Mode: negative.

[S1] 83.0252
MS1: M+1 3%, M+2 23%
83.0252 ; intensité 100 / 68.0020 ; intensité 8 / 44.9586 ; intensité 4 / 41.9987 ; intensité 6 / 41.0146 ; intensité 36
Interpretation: Ion C3H3N2O-, likely [M-H]- of C3H4N2O; structure open. Eluted at 2.3 min. Collision energy 77.
Chance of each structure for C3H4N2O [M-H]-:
N-cyanoacetamide, CC(=O)NC#N, p=0.30
something else, p=0.70
Peak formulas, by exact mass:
41.9987 CNO- loss of C2H3N
68.0020 C2N2O-•
83.0252 C3H3N2O- (precursor)

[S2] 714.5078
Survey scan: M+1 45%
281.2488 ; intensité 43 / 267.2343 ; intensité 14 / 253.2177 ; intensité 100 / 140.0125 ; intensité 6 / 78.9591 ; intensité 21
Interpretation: [M-H]- of PE 16:1_18:1, C39H74NO8P (rule-based lipid annotation). Double-bond positions are not determined. Eluted at 2.3 min. Collision energy 77.
Peak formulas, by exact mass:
78.9591 O3P-
140.0125 C2H7NO4P-
253.2177 C16H29O2-
267.2343 C17H31O2-
281.2488 C18H33O2-

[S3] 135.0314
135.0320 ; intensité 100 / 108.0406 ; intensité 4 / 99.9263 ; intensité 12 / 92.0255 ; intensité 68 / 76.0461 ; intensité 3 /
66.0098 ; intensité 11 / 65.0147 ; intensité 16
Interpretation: The ion is C5H3N4O-. Eluted at 2.3 min. Collision energy 77.
Peak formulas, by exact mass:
65.0147 C3HN2- loss of C2H2N2O
92.0255 C4H2N3- loss of HNCO
135.0320 C5H3N4O- (precursor)

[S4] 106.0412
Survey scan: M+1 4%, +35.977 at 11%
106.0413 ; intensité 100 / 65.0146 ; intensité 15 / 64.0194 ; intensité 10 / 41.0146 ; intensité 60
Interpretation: The ion is C5H4N3-. May be an in-source fragment. Eluted at 2.4 min. Collision energy 77.
Peak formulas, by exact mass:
64.0194 C4H2N- loss of CH2N2
65.0146 C3HN2- loss of C2H3N
106.0413 C5H4N3- (precursor)

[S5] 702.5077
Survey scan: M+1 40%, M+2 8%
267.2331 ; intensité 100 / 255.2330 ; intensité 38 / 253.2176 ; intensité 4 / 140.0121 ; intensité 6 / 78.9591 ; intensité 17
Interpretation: Head-group and chain ions give phosphatidylethanolamine: PE 16:0_17:1, C38H74NO8P, [M-H]-. Eluted at 2.4 min. Collision energy 77.
Peak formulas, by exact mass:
78.9591 O3P-
140.0121 C2H7NO4P-
253.2176 C16H29O2-
255.2330 C16H31O2-
267.2331 C17H31O2-

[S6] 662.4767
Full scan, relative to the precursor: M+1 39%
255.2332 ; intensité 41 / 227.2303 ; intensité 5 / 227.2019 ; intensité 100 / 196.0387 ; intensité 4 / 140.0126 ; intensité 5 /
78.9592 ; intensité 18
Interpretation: Lipid: PE 14:0_16:0 (C35H70NO8P, [M-H]-). Branching and the place of the chain on the backbone are not determined. Eluted at 2.4 min. Collision energy 77.
Peak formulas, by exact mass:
78.9592 O3P-
140.0126 C2H7NO4P-
227.2019 C14H27O2-
255.2332 C16H31O2-

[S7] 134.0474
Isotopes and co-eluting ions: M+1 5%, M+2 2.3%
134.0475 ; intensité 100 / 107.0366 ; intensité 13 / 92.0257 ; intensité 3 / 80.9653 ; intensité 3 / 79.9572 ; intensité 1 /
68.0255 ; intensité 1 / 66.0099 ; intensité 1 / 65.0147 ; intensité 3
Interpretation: The ion is C5H4N5-. May be an in-source fragment. Eluted at 2.4 min. Collision energy 77.
Peak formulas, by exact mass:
65.0147 C3HN2- loss of C2H3N3
92.0257 C4H2N3- loss of CH2N2
107.0366 C4H3N4- loss of HCN
134.0475 C5H4N5- (precursor)

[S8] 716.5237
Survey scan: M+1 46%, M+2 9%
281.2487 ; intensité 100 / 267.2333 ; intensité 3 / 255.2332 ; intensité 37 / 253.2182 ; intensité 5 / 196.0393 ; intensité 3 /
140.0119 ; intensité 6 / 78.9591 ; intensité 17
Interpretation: PE 16:0_18:1, C39H76NO8P, [M-H]-; phosphatidylethanolamine by its class-specific fragments. Eluted at 2.4 min. Collision energy 77.
Peak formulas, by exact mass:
78.9591 O3P-
140.0119 C2H7NO4P-
253.2182 C16H29O2-
255.2332 C16H31O2-
281.2487 C18H33O2-

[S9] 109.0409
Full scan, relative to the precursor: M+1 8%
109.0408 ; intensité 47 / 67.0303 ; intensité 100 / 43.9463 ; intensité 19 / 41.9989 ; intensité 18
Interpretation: Ion C5H5N2O-, likely [M-H]- of C5H6N2O; structure open. Eluted at 2.4 min. Collision energy 77.
Chance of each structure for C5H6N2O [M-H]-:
1-Acetylimidazole, CC(=O)n1ccnc1, p=0.39
1-imidazol-1-ylethenol, C=C(O)n1ccnc1, p=0.04
something else, p=0.57
Peak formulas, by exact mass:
41.9989 CNO- loss of C4H5N
67.0303 C3H3N2- loss of C2H2O
109.0408 C5H5N2O- (precursor)

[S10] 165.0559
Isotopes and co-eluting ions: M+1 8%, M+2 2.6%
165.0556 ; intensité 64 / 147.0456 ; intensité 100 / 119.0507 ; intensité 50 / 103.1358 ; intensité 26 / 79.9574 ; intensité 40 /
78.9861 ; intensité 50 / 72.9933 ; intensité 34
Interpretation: The ion is C9H9O3-. Eluted at 2.4 min. Collision energy 77.
Peak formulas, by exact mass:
72.9933 C2HO3- loss of C7H8
119.0507 C8H7O- loss of CH2O2
147.0456 C9H7O2- loss of H2O
165.0556 C9H9O3- (precursor)

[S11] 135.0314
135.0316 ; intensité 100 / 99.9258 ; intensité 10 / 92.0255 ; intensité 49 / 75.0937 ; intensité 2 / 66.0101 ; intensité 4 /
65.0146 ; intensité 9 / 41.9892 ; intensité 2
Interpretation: The ion is C5H3N4O-. Eluted at 2.4 min. Collision energy 77.
Peak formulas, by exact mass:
65.0146 C3HN2- loss of C2H2N2O
92.0255 C4H2N3- loss of HNCO
135.0316 C5H3N4O- (precursor)

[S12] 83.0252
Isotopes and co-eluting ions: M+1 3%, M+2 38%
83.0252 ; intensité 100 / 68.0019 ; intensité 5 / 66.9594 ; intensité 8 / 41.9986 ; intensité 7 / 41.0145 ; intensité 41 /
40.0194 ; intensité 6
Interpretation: Ion C3H3N2O-, likely [M-H]- of C3H4N2O; structure open. Eluted at 2.4 min. Collision energy 77.
Chance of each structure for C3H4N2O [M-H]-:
N-cyanoacetamide, CC(=O)NC#N, p=0.24
something else, p=0.76
Peak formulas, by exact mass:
40.0194 C2H2N- loss of HNCO
41.9986 CNO- loss of C2H3N
68.0019 C2N2O-•
83.0252 C3H3N2O- (precursor)

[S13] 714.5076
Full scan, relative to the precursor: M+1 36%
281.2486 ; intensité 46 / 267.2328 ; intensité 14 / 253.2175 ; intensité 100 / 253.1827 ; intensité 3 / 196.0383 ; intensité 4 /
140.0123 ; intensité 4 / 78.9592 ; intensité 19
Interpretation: PE 16:1_18:1, C39H74NO8P, [M-H]-; phosphatidylethanolamine by its class-specific fragments. Eluted at 2.4 min. Collision energy 77.
Peak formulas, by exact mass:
78.9592 O3P-
140.0123 C2H7NO4P-
253.2175 C16H29O2-
267.2328 C17H31O2-
281.2486 C18H33O2-

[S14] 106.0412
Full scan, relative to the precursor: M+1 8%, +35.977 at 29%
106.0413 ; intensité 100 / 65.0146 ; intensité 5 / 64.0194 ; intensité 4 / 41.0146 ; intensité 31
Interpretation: The ion is C5H4N3-. May be an in-source fragment. Eluted at 2.4 min. Collision energy 77.
Peak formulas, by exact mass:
64.0194 C4H2N- loss of CH2N2
65.0146 C3HN2- loss of C2H3N
106.0413 C5H4N3- (precursor)

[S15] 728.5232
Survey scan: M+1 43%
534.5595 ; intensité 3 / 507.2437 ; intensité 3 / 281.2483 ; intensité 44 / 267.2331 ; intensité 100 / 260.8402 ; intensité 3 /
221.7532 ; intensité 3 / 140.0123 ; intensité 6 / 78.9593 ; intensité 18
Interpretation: Head-group and chain ions give phosphatidylethanolamine: PE 17:1_18:1, C40H76NO8P, [M-H]-. Eluted at 2.4 min. Collision energy 77.
Peak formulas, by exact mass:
78.9593 O3P-
140.0123 C2H7NO4P-
267.2331 C17H31O2-
281.2483 C18H33O2-

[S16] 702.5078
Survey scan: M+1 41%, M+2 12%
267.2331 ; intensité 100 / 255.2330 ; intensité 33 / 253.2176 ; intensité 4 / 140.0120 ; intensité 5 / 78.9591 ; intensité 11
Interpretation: Fragments are those of a phosphatidylethanolamine. Mass fits PE 16:0_17:1, C38H74NO8P, as [M-H]-. Double-bond positions are not determined. Eluted at 2.4 min. Collision energy 77.
Peak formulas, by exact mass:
78.9591 O3P-
140.0120 C2H7NO4P-
253.2176 C16H29O2-
255.2330 C16H31O2-
267.2331 C17H31O2-

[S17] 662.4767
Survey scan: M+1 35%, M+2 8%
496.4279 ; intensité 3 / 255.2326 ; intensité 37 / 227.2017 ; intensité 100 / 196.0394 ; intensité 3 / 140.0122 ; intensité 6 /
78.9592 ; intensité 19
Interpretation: Lipid: PE 14:0_16:0 (C35H70NO8P, [M-H]-). Eluted at 2.4 min. Collision energy 77.
Peak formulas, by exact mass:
78.9592 O3P-
140.0122 C2H7NO4P-
227.2017 C14H27O2-
255.2326 C16H31O2-

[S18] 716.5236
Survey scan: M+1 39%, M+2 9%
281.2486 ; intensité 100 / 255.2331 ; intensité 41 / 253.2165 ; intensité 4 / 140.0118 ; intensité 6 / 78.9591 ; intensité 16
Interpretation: Level 3: PE 16:0_18:1 | C39H76NO8P | [M-H]-. Eluted at 2.4 min. Collision energy 77.
Peak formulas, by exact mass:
78.9591 O3P-
140.0118 C2H7NO4P-
253.2165 C16H29O2-
255.2331 C16H31O2-
281.2486 C18H33O2-

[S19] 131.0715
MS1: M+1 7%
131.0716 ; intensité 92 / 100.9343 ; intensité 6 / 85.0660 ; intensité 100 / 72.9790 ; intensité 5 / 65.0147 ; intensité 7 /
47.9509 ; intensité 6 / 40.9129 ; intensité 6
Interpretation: The ion is C6H11O3-. Eluted at 2.4 min. Collision energy 77.
Peak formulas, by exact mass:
85.0660 C5H9O- loss of CH2O2
131.0716 C6H11O3- (precursor)

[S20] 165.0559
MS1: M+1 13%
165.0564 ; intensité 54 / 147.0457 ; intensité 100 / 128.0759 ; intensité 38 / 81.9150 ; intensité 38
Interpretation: The ion is C9H9O3-. Eluted at 2.5 min. Collision energy 77.
Peak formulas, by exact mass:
147.0457 C9H7O2- loss of H2O
165.0564 C9H9O3- (precursor)

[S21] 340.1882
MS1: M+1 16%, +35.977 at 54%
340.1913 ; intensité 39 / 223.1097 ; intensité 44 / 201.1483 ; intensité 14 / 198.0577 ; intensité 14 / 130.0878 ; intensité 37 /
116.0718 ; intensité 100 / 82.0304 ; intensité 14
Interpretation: The ion is C16H26N3O5-. Eluted at 2.5 min. Collision energy 77.
Peak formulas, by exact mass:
82.0304 C4H4NO-
116.0718 C5H10NO2-
130.0878 C6H12NO2-
223.1097 C11H15N2O3-
340.1913 C16H26N3O5- (precursor)

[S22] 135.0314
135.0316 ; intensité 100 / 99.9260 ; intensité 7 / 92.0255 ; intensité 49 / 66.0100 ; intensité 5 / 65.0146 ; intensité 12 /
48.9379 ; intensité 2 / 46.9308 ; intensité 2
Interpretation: The ion is C5H3N4O-. Likely class: Imidazopyrimidines. Eluted at 2.5 min. Collision energy 77.
Peak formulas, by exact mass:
65.0146 C3HN2- loss of C2H2N2O
92.0255 C4H2N3- loss of HNCO
135.0316 C5H3N4O- (precursor)

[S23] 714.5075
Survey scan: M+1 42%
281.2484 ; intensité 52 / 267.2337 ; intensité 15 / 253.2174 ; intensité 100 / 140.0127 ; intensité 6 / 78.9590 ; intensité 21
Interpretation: Level 3: PE 16:1_18:1 | C39H74NO8P | [M-H]-. Eluted at 2.5 min. Collision energy 77.
Peak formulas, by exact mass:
78.9590 O3P-
140.0127 C2H7NO4P-
253.2174 C16H29O2-
267.2337 C17H31O2-
281.2484 C18H33O2-

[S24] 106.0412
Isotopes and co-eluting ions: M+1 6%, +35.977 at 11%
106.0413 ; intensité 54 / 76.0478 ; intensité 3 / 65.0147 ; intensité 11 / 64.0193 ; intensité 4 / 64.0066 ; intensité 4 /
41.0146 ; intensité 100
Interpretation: The ion is C5H4N3-. Eluted at 2.5 min. Collision energy 77.
Peak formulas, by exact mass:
64.0193 C4H2N- loss of CH2N2
65.0147 C3HN2- loss of C2H3N
106.0413 C5H4N3- (precursor)

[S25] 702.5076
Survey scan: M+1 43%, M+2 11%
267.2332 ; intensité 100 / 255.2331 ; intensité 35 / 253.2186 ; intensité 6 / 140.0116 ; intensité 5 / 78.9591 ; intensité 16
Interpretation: [M-H]- of PE 16:0_17:1, C38H74NO8P (rule-based lipid annotation). Eluted at 2.5 min. Collision energy 77.
Peak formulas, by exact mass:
78.9591 O3P-
140.0116 C2H7NO4P-
253.2186 C16H29O2-
255.2331 C16H31O2-
267.2332 C17H31O2-

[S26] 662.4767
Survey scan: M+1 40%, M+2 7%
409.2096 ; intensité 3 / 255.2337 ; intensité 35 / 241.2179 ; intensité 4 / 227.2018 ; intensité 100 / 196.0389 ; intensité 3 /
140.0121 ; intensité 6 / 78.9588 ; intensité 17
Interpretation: PE 14:0_16:0, C35H70NO8P, [M-H]-; phosphatidylethanolamine by its class-specific fragments. Eluted at 2.5 min. Collision energy 77.
Peak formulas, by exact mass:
78.9588 O3P-
140.0121 C2H7NO4P-
227.2018 C14H27O2-
241.2179 C15H29O2-
255.2337 C16H31O2-

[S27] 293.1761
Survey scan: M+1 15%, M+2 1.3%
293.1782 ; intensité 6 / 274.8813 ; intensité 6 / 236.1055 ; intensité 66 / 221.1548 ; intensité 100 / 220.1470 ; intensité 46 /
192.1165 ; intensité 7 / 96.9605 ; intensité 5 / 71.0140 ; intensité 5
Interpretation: No annotation. Eluted at 2.5 min. Collision energy 77.

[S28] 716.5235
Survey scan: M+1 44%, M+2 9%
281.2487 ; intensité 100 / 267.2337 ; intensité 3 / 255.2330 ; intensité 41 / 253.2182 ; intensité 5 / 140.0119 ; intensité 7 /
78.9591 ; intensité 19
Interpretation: Lipid: PE 16:0_18:1 (C39H76NO8P, [M-H]-). Eluted at 2.5 min. Collision energy 77.
Peak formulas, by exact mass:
78.9591 O3P-
140.0119 C2H7NO4P-
253.2182 C16H29O2-
255.2330 C16H31O2-
281.2487 C18H33O2-

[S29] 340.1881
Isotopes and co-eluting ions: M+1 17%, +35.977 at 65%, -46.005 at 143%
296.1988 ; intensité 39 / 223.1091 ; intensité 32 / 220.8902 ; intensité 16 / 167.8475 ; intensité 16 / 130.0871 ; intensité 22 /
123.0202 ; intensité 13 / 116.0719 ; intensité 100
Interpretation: Not annotated. Eluted at 2.5 min. Collision energy 77.

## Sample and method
Organism: Escherichia coli
Mass spectrometer: Thermo Orbitrap Exploris 240
This injection: treatment: untreated growth control; strain: clinical isolate; material: bacterial cell pellet; time: 2 h
Title: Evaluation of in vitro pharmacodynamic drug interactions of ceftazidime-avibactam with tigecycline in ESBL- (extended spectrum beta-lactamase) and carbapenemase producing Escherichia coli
